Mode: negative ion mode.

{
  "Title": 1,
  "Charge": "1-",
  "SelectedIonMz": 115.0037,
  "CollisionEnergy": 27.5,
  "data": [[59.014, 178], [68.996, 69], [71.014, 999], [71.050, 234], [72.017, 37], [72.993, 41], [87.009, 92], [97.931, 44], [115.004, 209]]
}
Composition C4H3O4-; not identified further.
Fragment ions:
  59.014: C2H3O2-
  71.014: C3H3O2-
  72.993: C2HO3-
  87.009: C3H3O3-
  115.004: C4H3O4- precursor

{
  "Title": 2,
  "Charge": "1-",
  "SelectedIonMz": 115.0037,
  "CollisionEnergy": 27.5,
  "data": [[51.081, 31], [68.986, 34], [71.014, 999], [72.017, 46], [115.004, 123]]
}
Composition C4H3O4-; not identified further.
Fragment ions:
  71.014: C3H3O2-
  115.004: C4H3O4- precursor

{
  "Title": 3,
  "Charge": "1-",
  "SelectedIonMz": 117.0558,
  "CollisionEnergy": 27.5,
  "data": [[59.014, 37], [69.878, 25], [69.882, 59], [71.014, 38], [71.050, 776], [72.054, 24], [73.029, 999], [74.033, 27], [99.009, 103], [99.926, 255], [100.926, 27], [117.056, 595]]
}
Composition C5H9O3-; not identified further. Class: Fatty Acyls.
Fragment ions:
  71.050: C4H7O-
  73.029: C3H5O2-
  117.056: C5H9O3- precursor
